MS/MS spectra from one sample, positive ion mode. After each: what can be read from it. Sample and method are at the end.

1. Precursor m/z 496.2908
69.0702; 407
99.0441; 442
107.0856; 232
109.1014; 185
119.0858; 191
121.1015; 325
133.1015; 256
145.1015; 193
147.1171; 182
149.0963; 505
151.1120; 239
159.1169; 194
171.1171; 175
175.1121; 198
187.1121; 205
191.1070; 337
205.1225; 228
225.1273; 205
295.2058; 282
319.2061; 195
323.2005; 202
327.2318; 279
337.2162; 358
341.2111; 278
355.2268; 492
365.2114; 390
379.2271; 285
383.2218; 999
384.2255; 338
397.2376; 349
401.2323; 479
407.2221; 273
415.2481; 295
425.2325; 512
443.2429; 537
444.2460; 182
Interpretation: Likely formula C26H38O8 ([M+NH4]+, ion C26H42NO8+). It comes off at 186 s.
Peaks: 69.0702: C5H9+; 99.0441: C5H7O2+; 107.0856: C8H11+; 109.1014: C8H13+; 119.0858: C9H11+; 121.1015: C9H13+; 133.1015: C10H13+; 145.1015: C11H13+; 147.1171: C11H15+; 149.0963: C10H13O+; 151.1120: C10H15O+; 159.1169: C12H15+; 171.1171: C13H15+; 175.1121: C12H15O+; 187.1121: C13H15O+; 191.1070: C12H15O2+; 205.1225: C13H17O2+; 225.1273: C16H17O+; 319.2061: C23H27O+; 327.2318: C22H31O2+; 337.2162: C23H29O2+; 355.2268: C23H31O3+; 365.2114: C24H29O3+; 379.2271: C25H31O3+; 383.2218: C24H31O4+; 397.2376: C25H33O4+; 401.2323: C24H33O5+; 407.2221: C26H31O4+; 415.2481: C25H35O5+; 425.2325: C26H33O5+; 443.2429: C26H35O6+
Ranked candidates for C26H38O8 [M+NH4]+: C=C1CC2C(C)(CCC(=O)O)C(C(C)(C)O)CCC2(C)C2C(=O)OC(C)(C(=O)OC)C(=O)C12C, p=0.11; C=C1CC2C(C)(CCC(=O)O)C(C(C)(C)O)CCC2(C)C2(C(=O)OC)C(=O)C(C)(O)C(=O)C12C, p=0.06; none of these, p=0.83

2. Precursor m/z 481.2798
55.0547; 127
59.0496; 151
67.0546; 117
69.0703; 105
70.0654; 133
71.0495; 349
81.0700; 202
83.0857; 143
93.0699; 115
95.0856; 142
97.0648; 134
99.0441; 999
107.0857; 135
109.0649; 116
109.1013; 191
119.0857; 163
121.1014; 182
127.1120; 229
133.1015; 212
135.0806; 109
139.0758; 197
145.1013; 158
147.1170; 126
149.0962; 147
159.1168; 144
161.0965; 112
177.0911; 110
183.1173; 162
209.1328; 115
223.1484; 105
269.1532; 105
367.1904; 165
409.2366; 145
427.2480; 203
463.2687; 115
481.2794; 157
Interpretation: The ion is best explained as C26H41O8+. It comes off at 217 s.
Peaks: 55.0547: C4H7+; 59.0496: C3H7O+; 67.0546: C5H7+; 69.0703: C5H9+; 71.0495: C4H7O+; 81.0700: C6H9+; 83.0857: C6H11+; 93.0699: C7H9+; 95.0856: C7H11+; 97.0648: C6H9O+; 99.0441: C5H7O2+; 107.0857: C8H11+; 109.0649: C7H9O+; 109.1013: C8H13+; 119.0857: C9H11+; 121.1014: C9H13+; 127.1120: C8H15O+; 133.1015: C10H13+; 135.0806: C9H11O+; 139.0758: C8H11O2+; 145.1013: C11H13+; 147.1170: C11H15+; 149.0962: C10H13O+; 159.1168: C12H15+; 161.0965: C11H13O+; 177.0911: C11H13O2+; 183.1173: C14H15+; 209.1328: C16H17+; 223.1484: C17H19+; 367.1904: C23H27O4+; 427.2480: C26H35O5+; 463.2687: C26H39O7+; 481.2794: C26H41O8+ (precursor)

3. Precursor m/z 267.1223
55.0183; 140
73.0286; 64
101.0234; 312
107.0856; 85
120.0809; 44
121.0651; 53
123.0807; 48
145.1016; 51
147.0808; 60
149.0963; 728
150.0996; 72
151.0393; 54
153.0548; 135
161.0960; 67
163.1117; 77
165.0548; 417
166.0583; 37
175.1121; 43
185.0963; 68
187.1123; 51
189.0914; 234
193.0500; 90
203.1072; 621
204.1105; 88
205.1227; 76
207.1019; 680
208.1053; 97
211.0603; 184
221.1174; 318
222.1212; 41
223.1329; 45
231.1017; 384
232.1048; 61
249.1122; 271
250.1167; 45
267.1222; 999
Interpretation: Tentative composition C14H19O5+. It comes off at 195 s.
Peaks: 55.0183: C3H3O+; 73.0286: C3H5O2+; 101.0234: C4H5O3+; 107.0856: C8H11+; 121.0651: C8H9O+; 123.0807: C8H11O+; 145.1016: C11H13+; 147.0808: C10H11O+; 149.0963: C10H13O+; 151.0393: C8H7O3+; 153.0548: C8H9O3+; 161.0960: C11H13O+; 163.1117: C11H15O+; 165.0548: C9H9O3+; 175.1121: C12H15O+; 185.0963: C13H13O+; 187.1123: C13H15O+; 189.0914: C12H13O2+; 193.0500: C10H9O4+; 203.1072: C13H15O2+; 205.1227: C13H17O2+; 207.1019: C12H15O3+; 211.0603: C10H11O5+; 221.1174: C13H17O3+; 223.1329: C13H19O3+; 231.1017: C14H15O3+; 249.1122: C14H17O4+; 267.1222: C14H19O5+ (precursor)

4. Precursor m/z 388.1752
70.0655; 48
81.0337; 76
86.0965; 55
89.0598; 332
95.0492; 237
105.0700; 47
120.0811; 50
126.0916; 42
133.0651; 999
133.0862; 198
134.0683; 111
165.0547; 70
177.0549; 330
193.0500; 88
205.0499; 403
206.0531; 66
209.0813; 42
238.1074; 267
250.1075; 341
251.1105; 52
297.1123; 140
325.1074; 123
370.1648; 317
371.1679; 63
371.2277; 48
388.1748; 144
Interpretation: Tentative composition C21H26NO6+. It comes off at 196 s.
Peaks: 70.0655: C4H8N+; 81.0337: C5H5O+; 86.0965: C5H12N+; 95.0492: C6H7O+; 105.0700: C8H9+; 120.0811: C8H10N+; 126.0916: C7H12NO+; 133.0651: C9H9O+; 165.0547: C9H9O3+; 177.0549: C10H9O3+; 193.0500: C10H9O4+; 205.0499: C11H9O4+; 209.0813: C11H13O4+; 238.1074: C12H16NO4+; 250.1075: C13H16NO4+; 297.1123: C18H17O4+; 325.1074: C19H17O5+; 370.1648: C21H24NO5+; 388.1748: C21H26NO6+ (precursor)

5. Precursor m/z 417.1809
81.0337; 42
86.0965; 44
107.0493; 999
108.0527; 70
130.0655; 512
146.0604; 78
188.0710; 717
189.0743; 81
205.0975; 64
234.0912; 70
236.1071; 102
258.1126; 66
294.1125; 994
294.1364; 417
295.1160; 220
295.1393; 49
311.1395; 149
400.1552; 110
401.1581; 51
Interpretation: Likely formula C25H24N2O4 ([M+H]+, ion C25H25N2O4+). It comes off at 194 s.
Peaks: 81.0337: C5H5O+; 86.0965: C5H12N+; 107.0493: C7H7O+; 130.0655: C9H8N+; 146.0604: C9H8NO+; 188.0710: C11H10NO2+; 205.0975: C11H13N2O2+; 234.0912: C16H12NO+; 236.1071: C16H14NO+; 258.1126: C15H16NO3+; 294.1125: C18H16NO3+; 294.1364: C18H18N2O2+•; 311.1395: C18H19N2O3+; 400.1552: C25H22NO4+

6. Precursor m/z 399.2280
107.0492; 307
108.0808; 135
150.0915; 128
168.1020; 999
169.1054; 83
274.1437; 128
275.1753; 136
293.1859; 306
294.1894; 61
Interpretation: Likely formula C23H30N2O4 ([M+H]+, ion C23H31N2O4+). It comes off at 228 s.
Peaks: 107.0492: C7H7O+; 108.0808: C7H10N+; 150.0915: C9H12NO+; 168.1020: C9H14NO2+; 274.1437: C16H20NO3+; 275.1753: C16H23N2O2+; 293.1859: C16H25N2O3+

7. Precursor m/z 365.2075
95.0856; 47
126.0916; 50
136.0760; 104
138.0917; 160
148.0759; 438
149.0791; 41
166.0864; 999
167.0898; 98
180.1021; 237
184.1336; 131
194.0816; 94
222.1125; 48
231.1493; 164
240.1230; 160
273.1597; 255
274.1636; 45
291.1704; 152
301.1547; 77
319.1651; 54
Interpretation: Tentative composition C19H29N2O5+. It comes off at 206 s.
Peaks: 95.0856: C7H11+; 126.0916: C7H12NO+; 136.0760: C8H10NO+; 138.0917: C8H12NO+; 148.0759: C9H10NO+; 166.0864: C9H12NO2+; 180.1021: C10H14NO2+; 184.1336: C10H18NO2+; 194.0816: C10H12NO3+; 222.1125: C12H16NO3+; 231.1493: C14H19N2O+; 240.1230: C12H18NO4+; 273.1597: C16H21N2O2+; 291.1704: C16H23N2O3+; 301.1547: C17H21N2O3+; 319.1651: C17H23N2O4+

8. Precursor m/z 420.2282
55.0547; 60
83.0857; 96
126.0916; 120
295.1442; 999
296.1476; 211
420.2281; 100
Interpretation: Likely formula C25H29N3O3 ([M+H]+, ion C25H30N3O3+). It comes off at 201 s.
Peaks: 55.0547: C4H7+; 83.0857: C6H11+; 126.0916: C7H12NO+; 295.1442: C18H19N2O2+; 420.2281: C25H30N3O3+ (precursor)

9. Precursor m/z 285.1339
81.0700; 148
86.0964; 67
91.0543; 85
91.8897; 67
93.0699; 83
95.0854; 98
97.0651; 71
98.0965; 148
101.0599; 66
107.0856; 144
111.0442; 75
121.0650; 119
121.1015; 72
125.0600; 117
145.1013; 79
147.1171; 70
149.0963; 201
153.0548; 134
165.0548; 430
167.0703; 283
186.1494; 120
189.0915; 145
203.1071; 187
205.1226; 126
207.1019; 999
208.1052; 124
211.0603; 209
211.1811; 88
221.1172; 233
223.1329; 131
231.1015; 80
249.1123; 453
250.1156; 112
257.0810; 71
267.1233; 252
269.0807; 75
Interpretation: Likely formula C14H20O6 ([M+H]+, ion C14H21O6+). It comes off at 199 s.
Peaks: 81.0700: C6H9+; 91.0543: C7H7+; 93.0699: C7H9+; 95.0854: C7H11+; 97.0651: C6H9O+; 101.0599: C5H9O2+; 107.0856: C8H11+; 111.0442: C6H7O2+; 121.0650: C8H9O+; 121.1015: C9H13+; 125.0600: C7H9O2+; 145.1013: C11H13+; 147.1171: C11H15+; 149.0963: C10H13O+; 153.0548: C8H9O3+; 165.0548: C9H9O3+; 167.0703: C9H11O3+; 189.0915: C12H13O2+; 203.1071: C13H15O2+; 205.1226: C13H17O2+; 207.1019: C12H15O3+; 211.0603: C10H11O5+; 221.1172: C13H17O3+; 223.1329: C13H19O3+; 231.1015: C14H15O3+; 249.1123: C14H17O4+; 267.1233: C14H19O5+
Ranked candidates for C14H20O6 [M+H]+: Cc1c(CCCC(C)O)oc(CCC(=O)O)c1C(=O)O, p=0.21; none of these, p=0.79

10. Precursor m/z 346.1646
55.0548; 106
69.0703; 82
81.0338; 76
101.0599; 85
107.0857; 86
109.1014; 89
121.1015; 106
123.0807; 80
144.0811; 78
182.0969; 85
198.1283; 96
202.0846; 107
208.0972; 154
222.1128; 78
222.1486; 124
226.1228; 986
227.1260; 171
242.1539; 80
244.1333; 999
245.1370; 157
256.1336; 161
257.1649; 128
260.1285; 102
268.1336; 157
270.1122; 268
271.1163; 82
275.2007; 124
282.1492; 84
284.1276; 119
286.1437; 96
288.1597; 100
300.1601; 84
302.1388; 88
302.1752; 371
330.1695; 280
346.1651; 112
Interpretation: Likely formula C19H23NO5 ([M+H]+, ion C19H24NO5+). It comes off at 221 s.
Peaks: 55.0548: C4H7+; 69.0703: C5H9+; 81.0338: C5H5O+; 101.0599: C5H9O2+; 107.0857: C8H11+; 109.1014: C8H13+; 121.1015: C9H13+; 123.0807: C8H11O+; 144.0811: C10H10N+; 182.0969: C13H12N+; 198.1283: C14H16N+; 208.0972: C11H14NO3+; 222.1128: C12H16NO3+; 222.1486: C13H20NO2+; 226.1228: C15H16NO+; 242.1539: C16H20NO+; 244.1333: C15H18NO2+; 256.1336: C16H18NO2+; 260.1285: C15H18NO3+; 268.1336: C17H18NO2+; 270.1122: C16H16NO3+; 282.1492: C18H20NO2+; 284.1276: C17H18NO3+; 286.1437: C17H20NO3+; 288.1597: C17H22NO3+; 300.1601: C18H22NO3+; 302.1388: C17H20NO4+; 302.1752: C18H24NO3+; 346.1651: C19H24NO5+ (precursor)
Ranked candidates for C19H23NO5 [M+H]+: COc1ccc(-n2c(C)c(COC(C)=O)c(COC(C)=O)c2C)cc1, p=0.07; Cc1cc2ccc3c(c2c[n+]1C(C(=O)[O-])C(C)O)OC(C(C)(C)O)C3, p=0.03; none of these, p=0.90

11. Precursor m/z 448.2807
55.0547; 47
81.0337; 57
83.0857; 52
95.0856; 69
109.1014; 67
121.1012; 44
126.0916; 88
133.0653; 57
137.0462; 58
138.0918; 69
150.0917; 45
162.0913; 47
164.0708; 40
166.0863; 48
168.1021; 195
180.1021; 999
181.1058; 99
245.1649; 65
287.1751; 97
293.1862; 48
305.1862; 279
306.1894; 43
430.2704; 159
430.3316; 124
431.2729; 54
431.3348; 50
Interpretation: Tentative composition C24H38N3O5+. It comes off at 224 s.
Peaks: 55.0547: C4H7+; 81.0337: C5H5O+; 83.0857: C6H11+; 95.0856: C7H11+; 109.1014: C8H13+; 121.1012: C9H13+; 126.0916: C7H12NO+; 133.0653: C9H9O+; 138.0918: C8H12NO+; 150.0917: C9H12NO+; 162.0913: C10H12NO+; 164.0708: C9H10NO2+; 166.0863: C9H12NO2+; 168.1021: C9H14NO2+; 180.1021: C10H14NO2+; 245.1649: C15H21N2O+; 287.1751: C17H23N2O2+; 293.1862: C16H25N2O3+; 305.1862: C17H25N2O3+; 430.2704: C24H36N3O4+

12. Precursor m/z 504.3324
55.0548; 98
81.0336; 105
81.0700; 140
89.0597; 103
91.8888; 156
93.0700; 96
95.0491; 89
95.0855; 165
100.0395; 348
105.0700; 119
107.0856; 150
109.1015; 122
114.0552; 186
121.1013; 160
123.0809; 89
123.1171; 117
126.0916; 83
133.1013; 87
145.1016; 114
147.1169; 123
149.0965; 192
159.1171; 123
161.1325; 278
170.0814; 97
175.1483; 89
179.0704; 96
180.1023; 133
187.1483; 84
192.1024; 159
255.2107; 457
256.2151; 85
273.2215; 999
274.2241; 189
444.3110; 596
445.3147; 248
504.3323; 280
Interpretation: Likely formula C29H45NO6 ([M+H]+, ion C29H46NO6+). Class: Steroids and steroid derivatives. It comes off at 231 s.
Peaks: 55.0548: C4H7+; 81.0336: C5H5O+; 81.0700: C6H9+; 93.0700: C7H9+; 95.0491: C6H7O+; 95.0855: C7H11+; 100.0395: C4H6NO2+; 105.0700: C8H9+; 107.0856: C8H11+; 109.1015: C8H13+; 114.0552: C5H8NO2+; 121.1013: C9H13+; 123.0809: C8H11O+; 123.1171: C9H15+; 126.0916: C7H12NO+; 133.1013: C10H13+; 145.1016: C11H13+; 147.1169: C11H15+; 149.0965: C10H13O+; 159.1171: C12H15+; 161.1325: C12H17+; 170.0814: C8H12NO3+; 175.1483: C13H19+; 179.0704: C10H11O3+; 180.1023: C10H14NO2+; 187.1483: C14H19+; 192.1024: C11H14NO2+; 255.2107: C19H27+; 273.2215: C19H29O+; 444.3110: C27H42NO4+; 504.3323: C29H46NO6+ (precursor)

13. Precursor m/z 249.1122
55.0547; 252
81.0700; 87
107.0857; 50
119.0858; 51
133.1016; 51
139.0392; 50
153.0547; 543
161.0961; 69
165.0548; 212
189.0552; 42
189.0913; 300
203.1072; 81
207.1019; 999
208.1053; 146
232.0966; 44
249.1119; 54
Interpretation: Composition C14H17O4+; not identified further. It comes off at 196 s.
Peaks: 55.0547: C4H7+; 81.0700: C6H9+; 107.0857: C8H11+; 119.0858: C9H11+; 133.1016: C10H13+; 139.0392: C7H7O3+; 153.0547: C8H9O3+; 161.0961: C11H13O+; 165.0548: C9H9O3+; 189.0552: C11H9O3+; 189.0913: C12H13O2+; 203.1072: C13H15O2+; 207.1019: C12H15O3+; 249.1119: C14H17O4+ (precursor)

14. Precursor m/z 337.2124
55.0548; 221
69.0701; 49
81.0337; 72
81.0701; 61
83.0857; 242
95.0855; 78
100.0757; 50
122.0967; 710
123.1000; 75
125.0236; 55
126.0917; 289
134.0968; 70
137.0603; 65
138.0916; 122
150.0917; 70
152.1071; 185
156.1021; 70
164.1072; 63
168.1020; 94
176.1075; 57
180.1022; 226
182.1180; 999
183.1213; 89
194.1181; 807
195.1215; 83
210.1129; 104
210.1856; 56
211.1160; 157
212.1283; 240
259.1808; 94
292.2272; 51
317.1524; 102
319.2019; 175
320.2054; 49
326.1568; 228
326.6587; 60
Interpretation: C18H29N2O4+ fits the precursor and fragments; [M+H]+ of C18H28N2O4. Structure not assigned. It comes off at 202 s.
Peaks: 55.0548: C4H7+; 69.0701: C5H9+; 81.0337: C5H5O+; 81.0701: C6H9+; 83.0857: C6H11+; 95.0855: C7H11+; 100.0757: C5H10NO+; 122.0967: C8H12N+; 125.0236: C6H5O3+; 126.0917: C7H12NO+; 134.0968: C9H12N+; 137.0603: C8H9O2+; 138.0916: C8H12NO+; 150.0917: C9H12NO+; 152.1071: C9H14NO+; 156.1021: C8H14NO2+; 164.1072: C10H14NO+; 168.1020: C9H14NO2+; 176.1075: C11H14NO+; 180.1022: C10H14NO2+; 182.1180: C10H16NO2+; 194.1181: C11H16NO2+; 210.1129: C11H16NO3+; 210.1856: C13H24NO+; 212.1283: C11H18NO3+; 259.1808: C16H23N2O+; 319.2019: C18H27N2O3+

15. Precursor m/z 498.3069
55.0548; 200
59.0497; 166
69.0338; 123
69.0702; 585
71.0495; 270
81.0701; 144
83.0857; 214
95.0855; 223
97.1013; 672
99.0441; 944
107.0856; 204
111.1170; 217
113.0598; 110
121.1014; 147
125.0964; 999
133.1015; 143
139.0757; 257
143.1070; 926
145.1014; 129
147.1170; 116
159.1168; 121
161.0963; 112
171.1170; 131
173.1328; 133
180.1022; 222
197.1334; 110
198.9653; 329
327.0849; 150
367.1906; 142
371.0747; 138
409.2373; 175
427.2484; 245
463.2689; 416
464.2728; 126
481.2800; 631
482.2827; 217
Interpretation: Composition C26H44NO8+; not identified further. It comes off at 216 s.
Peaks: 55.0548: C4H7+; 59.0497: C3H7O+; 69.0338: C4H5O+; 69.0702: C5H9+; 71.0495: C4H7O+; 81.0701: C6H9+; 83.0857: C6H11+; 95.0855: C7H11+; 97.1013: C7H13+; 99.0441: C5H7O2+; 107.0856: C8H11+; 111.1170: C8H15+; 113.0598: C6H9O2+; 121.1014: C9H13+; 125.0964: C8H13O+; 133.1015: C10H13+; 139.0757: C8H11O2+; 143.1070: C8H15O2+; 145.1014: C11H13+; 147.1170: C11H15+; 159.1168: C12H15+; 161.0963: C11H13O+; 171.1170: C13H15+; 173.1328: C13H17+; 180.1022: C10H14NO2+; 197.1334: C15H17+; 367.1906: C23H27O4+; 409.2373: C26H33O4+; 427.2484: C26H35O5+; 463.2689: C26H39O7+; 481.2800: C26H41O8+

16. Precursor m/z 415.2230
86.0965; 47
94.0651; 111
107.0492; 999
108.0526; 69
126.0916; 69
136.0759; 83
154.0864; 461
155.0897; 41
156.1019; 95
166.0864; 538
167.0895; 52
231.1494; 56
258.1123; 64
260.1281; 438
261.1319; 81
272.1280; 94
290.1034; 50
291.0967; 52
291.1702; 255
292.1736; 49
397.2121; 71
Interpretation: Likely formula C23H30N2O5 ([M+H]+, ion C23H31N2O5+). It comes off at 206 s.
Peaks: 86.0965: C5H12N+; 94.0651: C6H8N+; 107.0492: C7H7O+; 126.0916: C7H12NO+; 136.0759: C8H10NO+; 154.0864: C8H12NO2+; 156.1019: C8H14NO2+; 166.0864: C9H12NO2+; 231.1494: C14H19N2O+; 258.1123: C15H16NO3+; 260.1281: C15H18NO3+; 272.1280: C16H18NO3+; 290.1034: C15H16NO5+; 291.1702: C16H23N2O3+; 397.2121: C23H29N2O4+

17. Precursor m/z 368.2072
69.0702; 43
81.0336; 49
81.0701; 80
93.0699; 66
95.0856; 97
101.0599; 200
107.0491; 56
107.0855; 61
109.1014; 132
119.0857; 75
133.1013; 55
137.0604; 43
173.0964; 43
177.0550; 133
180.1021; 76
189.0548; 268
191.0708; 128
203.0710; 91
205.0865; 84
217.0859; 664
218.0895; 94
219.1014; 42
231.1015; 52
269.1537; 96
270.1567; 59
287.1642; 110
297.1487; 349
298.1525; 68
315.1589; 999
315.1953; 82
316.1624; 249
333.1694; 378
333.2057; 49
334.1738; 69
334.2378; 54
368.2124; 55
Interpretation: Likely formula C19H26O6 ([M+NH4]+, ion C19H30NO6+). It comes off at 232 s.
Peaks: 69.0702: C5H9+; 81.0336: C5H5O+; 81.0701: C6H9+; 93.0699: C7H9+; 95.0856: C7H11+; 101.0599: C5H9O2+; 107.0491: C7H7O+; 107.0855: C8H11+; 109.1014: C8H13+; 119.0857: C9H11+; 133.1013: C10H13+; 137.0604: C8H9O2+; 173.0964: C12H13O+; 177.0550: C10H9O3+; 180.1021: C10H14NO2+; 189.0548: C11H9O3+; 191.0708: C11H11O3+; 205.0865: C12H13O3+; 219.1014: C13H15O3+; 269.1537: C18H21O2+; 287.1642: C18H23O3+; 297.1487: C19H21O3+; 315.1589: C19H23O4+; 333.1694: C19H25O5+

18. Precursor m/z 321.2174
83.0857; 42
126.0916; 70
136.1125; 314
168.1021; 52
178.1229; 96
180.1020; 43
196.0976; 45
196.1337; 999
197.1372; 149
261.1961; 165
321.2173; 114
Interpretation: Tentative composition C18H29N2O3+. It comes off at 229 s.
Peaks: 83.0857: C6H11+; 126.0916: C7H12NO+; 136.1125: C9H14N+; 168.1021: C9H14NO2+; 178.1229: C11H16NO+; 180.1020: C10H14NO2+; 196.0976: C10H14NO3+; 196.1337: C11H18NO2+; 261.1961: C16H25N2O+; 321.2173: C18H29N2O3+ (precursor)
